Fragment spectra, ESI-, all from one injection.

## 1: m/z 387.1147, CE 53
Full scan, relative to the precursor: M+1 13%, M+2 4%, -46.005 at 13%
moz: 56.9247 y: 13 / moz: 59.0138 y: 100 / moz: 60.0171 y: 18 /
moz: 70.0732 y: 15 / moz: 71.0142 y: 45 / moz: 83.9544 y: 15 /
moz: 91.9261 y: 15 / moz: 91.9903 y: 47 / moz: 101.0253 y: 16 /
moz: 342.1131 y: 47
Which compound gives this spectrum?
The ion is C13H23O13-. Confidence 0.98. It comes off at 664 s.
Peaks:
  59.0138 C2H3O2-
  71.0142 C3H3O2-
  101.0253 C4H5O3-

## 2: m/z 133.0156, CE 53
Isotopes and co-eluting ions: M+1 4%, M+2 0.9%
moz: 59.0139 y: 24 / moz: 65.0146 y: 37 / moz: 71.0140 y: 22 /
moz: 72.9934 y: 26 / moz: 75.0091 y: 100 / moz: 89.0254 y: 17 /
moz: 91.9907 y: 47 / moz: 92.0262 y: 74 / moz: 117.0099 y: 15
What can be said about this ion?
The ion is C4H5O5-. Confidence 0.90. It comes off at 667 s.
Peaks:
  59.0139 C2H3O2-
  71.0140 C3H3O2-
  72.9934 C2HO3-
  75.0091 C2H3O3-
  89.0254 C3H5O3-

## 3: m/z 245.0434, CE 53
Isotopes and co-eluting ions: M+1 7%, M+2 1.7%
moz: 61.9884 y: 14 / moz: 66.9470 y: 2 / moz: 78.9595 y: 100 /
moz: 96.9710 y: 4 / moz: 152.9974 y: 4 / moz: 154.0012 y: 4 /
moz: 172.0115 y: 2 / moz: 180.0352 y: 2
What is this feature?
The ion is C6H14O8P-. Confidence 1.00. It comes off at 680 s.
Peaks:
  78.9595 O3P-

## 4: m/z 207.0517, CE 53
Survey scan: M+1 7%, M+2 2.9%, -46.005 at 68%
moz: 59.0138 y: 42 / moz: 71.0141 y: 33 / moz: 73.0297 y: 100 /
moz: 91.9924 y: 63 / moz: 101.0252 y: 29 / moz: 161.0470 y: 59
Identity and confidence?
The ion is C7H11O7-. Confidence 0.91. It comes off at 795 s.
Peaks:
  59.0138 C2H3O2-
  71.0141 C3H3O2-
  73.0297 C3H5O2-
  101.0252 C4H5O3-

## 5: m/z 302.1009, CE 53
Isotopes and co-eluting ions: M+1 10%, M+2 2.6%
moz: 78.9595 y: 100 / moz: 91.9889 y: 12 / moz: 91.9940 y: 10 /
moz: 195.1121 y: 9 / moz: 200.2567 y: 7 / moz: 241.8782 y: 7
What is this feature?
The ion is C9H21NO8P-. Confidence 1.00. It comes off at 803 s.
Peaks:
  78.9595 O3P-

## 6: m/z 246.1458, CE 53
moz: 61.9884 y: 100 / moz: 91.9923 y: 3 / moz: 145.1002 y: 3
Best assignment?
The ion is C10H20N3O4-. Confidence 0.95. It comes off at 1101 s.

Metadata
Sample origin: Mus musculus
Acquired on: Thermo Q Exactive Orbitrap
Preparation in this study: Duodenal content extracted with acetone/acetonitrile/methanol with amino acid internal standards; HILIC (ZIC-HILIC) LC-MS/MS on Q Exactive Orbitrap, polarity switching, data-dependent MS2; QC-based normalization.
Material: duodenum intestinal content
Sample metadata: chromatography: HILIC; Merck SeQuant ZIC-HILIC (150 x 2.1 mm, 5 µm)
Title: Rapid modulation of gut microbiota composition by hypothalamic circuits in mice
